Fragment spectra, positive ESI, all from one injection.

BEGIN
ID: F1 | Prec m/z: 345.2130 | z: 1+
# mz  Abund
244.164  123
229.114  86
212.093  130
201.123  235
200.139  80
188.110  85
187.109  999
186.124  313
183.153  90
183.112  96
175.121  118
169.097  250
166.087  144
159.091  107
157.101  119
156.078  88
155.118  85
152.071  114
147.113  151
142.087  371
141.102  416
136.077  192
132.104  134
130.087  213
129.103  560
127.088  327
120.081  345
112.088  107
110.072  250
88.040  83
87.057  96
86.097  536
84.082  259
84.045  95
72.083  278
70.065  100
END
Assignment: Likely formula C15H28N4O5 ([M+H]+, ion C15H29N4O5+). Confidence 0.93. Elutes at 223 s.
Assigned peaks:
  70.065 = C4H8N+
  84.045 = C4H6NO+
  86.097 = C5H12N+
  88.040 = C3H6NO2+
  110.072 = C5H8N3+
  112.088 = C5H10N3+
  120.081 = C8H10N+
  127.088 = C6H11N2O+
  129.103 = C6H13N2O+
  130.087 = C6H12NO2+
  136.077 = C8H10NO+
  141.102 = C7H13N2O+
  142.087 = C7H12NO2+
  147.113 = C6H15N2O2+
  152.071 = C8H10NO2+
  155.118 = C8H15N2O+
  156.078 = C6H10N3O2+
  159.091 = C10H11N2+
  166.087 = C9H12NO2+
  186.124 = C8H16N3O2+
  187.109 = C8H15N2O3+
  200.139 = C9H18N3O2+
  201.123 = C9H17N2O3+
  212.093 = C10H14NO4+

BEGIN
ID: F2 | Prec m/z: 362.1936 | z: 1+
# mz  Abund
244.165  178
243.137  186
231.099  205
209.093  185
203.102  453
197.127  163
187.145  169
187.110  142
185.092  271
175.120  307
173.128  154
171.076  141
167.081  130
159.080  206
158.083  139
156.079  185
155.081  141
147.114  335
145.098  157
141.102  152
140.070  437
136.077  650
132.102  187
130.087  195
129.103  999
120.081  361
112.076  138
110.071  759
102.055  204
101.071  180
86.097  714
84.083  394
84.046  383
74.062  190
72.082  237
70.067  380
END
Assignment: Likely formula C15H27N3O7 ([M+H]+, ion C15H28N3O7+). Confidence 0.93. Elutes at 208 s.
Assigned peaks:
  86.097 = C5H12N+
  101.071 = C4H9N2O+
  102.055 = C4H8NO2+
  110.071 = C5H8N3+
  120.081 = C8H10N+
  129.103 = C6H13N2O+
  130.087 = C6H12NO2+
  132.102 = C6H14NO2+
  136.077 = C8H10NO+
  140.070 = C7H10NO2+
  141.102 = C7H13N2O+
  145.098 = C6H13N2O2+
  147.114 = C6H15N2O2+
  155.081 = C7H11N2O2+
  158.083 = C10H10N2+•
  159.080 = C9H9N3+•
  171.076 = C7H11N2O3+
  185.092 = C8H13N2O3+
  187.145 = C9H19N2O2+
  231.099 = C9H15N2O5+
  243.137 = C14H17N3O+•

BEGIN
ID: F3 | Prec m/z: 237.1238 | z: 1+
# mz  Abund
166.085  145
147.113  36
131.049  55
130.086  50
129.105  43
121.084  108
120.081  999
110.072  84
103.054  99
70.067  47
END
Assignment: Likely formula C12H16N2O3 ([M+H]+, ion C12H17N2O3+). Class: Carboxylic acids and derivatives. Confidence 0.96. Elutes at 183 s.
Assigned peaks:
  103.054 = C8H7+
  120.081 = C8H10N+
  130.086 = C6H12NO2+
  131.049 = C9H7O+

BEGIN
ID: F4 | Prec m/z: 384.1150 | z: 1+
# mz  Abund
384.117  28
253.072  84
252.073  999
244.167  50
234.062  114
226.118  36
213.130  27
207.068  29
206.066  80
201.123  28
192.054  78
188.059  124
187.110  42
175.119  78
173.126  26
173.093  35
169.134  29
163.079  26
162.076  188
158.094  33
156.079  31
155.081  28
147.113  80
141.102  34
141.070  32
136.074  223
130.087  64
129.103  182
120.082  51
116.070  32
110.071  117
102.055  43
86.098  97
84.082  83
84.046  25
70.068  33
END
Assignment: S-N6-succinyladenosine, O=C(O)CC(Nc1ncnc2c1ncn2C1OC(CO)C(O)C1O)C(=O)O; C14H17N5O8, [M+H]+. No standard was run. Class: Purine nucleosides. Confidence 0.90. Elutes at 198 s.
Assigned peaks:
  84.082 = C5H10N+
  86.098 = C5H12N+
  102.055 = C4H8NO2+
  110.071 = C5H8N3+
  129.103 = C6H13N2O+
  130.087 = C6H12NO2+
  162.076 = C6H12NO4+
  188.059 = C10H8N2O2+•
  206.066 = C7H12NO6+
  252.073 = C9H10N5O4+ (*n1cnc2c(NC(CC(=O)O)C(=O)O)ncnc21)
  384.117 = C14H18N5O8+ precursor
Ranked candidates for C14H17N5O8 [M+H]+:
  S-N6-succinyladenosine, O=C(O)CC(Nc1ncnc2c1ncn2C1OC(CO)C(O)C1O)C(=O)O: 0.90
  not listed: 0.10

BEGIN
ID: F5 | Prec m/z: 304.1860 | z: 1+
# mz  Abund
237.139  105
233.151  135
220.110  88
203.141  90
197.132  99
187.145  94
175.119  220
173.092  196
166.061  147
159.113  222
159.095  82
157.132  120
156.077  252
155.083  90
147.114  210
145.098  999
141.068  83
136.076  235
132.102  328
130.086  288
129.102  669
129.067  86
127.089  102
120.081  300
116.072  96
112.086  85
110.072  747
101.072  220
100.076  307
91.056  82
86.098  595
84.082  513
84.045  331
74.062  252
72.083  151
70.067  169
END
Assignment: Likely formula C13H25N3O5 ([M+H]+, ion C13H26N3O5+). Confidence 0.97. Elutes at 203 s.
Assigned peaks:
  84.045 = C4H6NO+
  84.082 = C5H10N+
  100.076 = C5H10NO+
  101.072 = C4H9N2O+
  110.072 = C5H8N3+
  120.081 = C8H10N+
  129.067 = C5H9N2O2+
  129.102 = C6H13N2O+
  130.086 = C6H12NO2+
  132.102 = C6H14NO2+
  136.076 = C8H10NO+
  145.098 = C6H13N2O2+
  147.114 = C6H15N2O2+
  156.077 = C6H10N3O2+
  159.113 = C7H15N2O2+
  173.092 = C7H13N2O3+
  187.145 = C9H19N2O2+
  220.110 = C11H14N3O2+ loss of C2H12O3
  233.151 = C10H21N2O4+ loss of C3H5NO
Ranked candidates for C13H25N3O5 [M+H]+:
  Thr-Ala-Leu, CC(C)CC(NC(=O)C(C)NC(=O)C(N)C(C)O)C(=O)O: 0.07
  Thr-Ala-Ile, CCC(C)C(NC(=O)C(C)NC(=O)C(N)C(C)O)C(=O)O: 0.06
  not listed: 0.87

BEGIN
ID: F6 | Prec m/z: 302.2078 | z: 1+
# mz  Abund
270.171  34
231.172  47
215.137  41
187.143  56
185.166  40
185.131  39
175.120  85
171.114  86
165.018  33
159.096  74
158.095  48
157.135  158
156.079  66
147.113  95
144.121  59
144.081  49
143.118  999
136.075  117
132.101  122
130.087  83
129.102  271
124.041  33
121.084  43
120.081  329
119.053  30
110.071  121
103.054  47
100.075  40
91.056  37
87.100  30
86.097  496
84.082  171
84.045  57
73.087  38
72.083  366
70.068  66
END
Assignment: Likely formula C14H27N3O4 ([M+H]+, ion C14H28N3O4+). Confidence 0.96. Elutes at 222 s.
Assigned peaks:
  84.045 = C4H6NO+
  86.097 = C5H12N+
  103.054 = C8H7+
  110.071 = C5H8N3+
  120.081 = C8H10N+
  129.102 = C6H13N2O+
  130.087 = C6H12NO2+
  143.118 = C7H15N2O+
  144.081 = C10H10N+
  147.113 = C6H15N2O2+
  157.135 = C8H17N2O+
  171.114 = C8H15N2O2+
  231.172 = C11H23N2O3+ loss of C3H5NO
Ranked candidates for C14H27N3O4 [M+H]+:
  Ala-Val-Leu, CC(C)CC(NC(=O)C(NC(=O)C(C)N)C(C)C)C(=O)O: 0.19
  Ala-Val-Ile, CCC(C)C(NC(=O)C(NC(=O)C(C)N)C(C)C)C(=O)O: 0.11
  not listed: 0.70

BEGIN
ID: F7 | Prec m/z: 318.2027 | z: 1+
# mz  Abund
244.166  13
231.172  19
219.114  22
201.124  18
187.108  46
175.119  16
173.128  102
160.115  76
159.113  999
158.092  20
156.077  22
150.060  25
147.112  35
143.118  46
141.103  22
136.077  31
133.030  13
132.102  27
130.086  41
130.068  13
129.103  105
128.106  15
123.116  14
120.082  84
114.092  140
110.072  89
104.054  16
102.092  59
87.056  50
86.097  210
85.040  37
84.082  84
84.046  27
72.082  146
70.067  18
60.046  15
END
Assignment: Likely formula C14H27N3O5 ([M+H]+, ion C14H28N3O5+). Class: Carboxylic acids and derivatives. Confidence 0.98. Elutes at 220 s.
Assigned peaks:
  84.082 = C5H10N+
  86.097 = C5H12N+
  87.056 = C3H7N2O+
  102.092 = C5H12NO+
  110.072 = C5H8N3+
  114.092 = C6H12NO+
  129.103 = C6H13N2O+
  130.086 = C6H12NO2+
  143.118 = C7H15N2O+
  159.113 = C7H15N2O2+
  173.128 = C8H17N2O2+
  187.108 = C8H15N2O3+
Ranked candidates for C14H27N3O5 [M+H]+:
  Ser-Val-Leu, CC(C)CC(NC(=O)C(NC(=O)C(N)CO)C(C)C)C(=O)O: 0.14
  Ser-Val-Ile, CCC(C)C(NC(=O)C(NC(=O)C(N)CO)C(C)C)C(=O)O: 0.07
  not listed: 0.79

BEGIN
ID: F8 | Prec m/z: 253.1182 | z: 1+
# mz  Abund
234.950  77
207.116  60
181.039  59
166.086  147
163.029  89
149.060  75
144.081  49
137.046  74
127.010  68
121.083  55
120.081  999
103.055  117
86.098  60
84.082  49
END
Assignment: Likely formula C12H16N2O4 ([M+H]+, ion C12H17N2O4+). Confidence 0.97. Elutes at 155 s.
Assigned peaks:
  103.055 = C8H7+
  120.081 = C8H10N+
  144.081 = C10H10N+
  149.060 = C9H9O2+
  166.086 = C9H12NO2+ loss of C3H5NO2
Ranked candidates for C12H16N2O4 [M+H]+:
  Ser-phe, NC(CO)C(=O)NC(Cc1ccccc1)C(=O)O: 0.10
  H-Phe-Ser-OH, NC(Cc1ccccc1)C(=O)NC(CO)C(=O)O: 0.05
  not listed: 0.85

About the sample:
Species: Rattus norvegicus
Acquired on: impact
Study design: Untargeted LC-MS/MS metabolomics of rat cecal contents arranged in a 96-deep-well plate, with blank wells interleaved between samples.
Sample: material: cecal content; method: C18 reversed-phase UHPLC, positive mode, Bruker maXis Impact
Tags: GNPS, Metabolomics
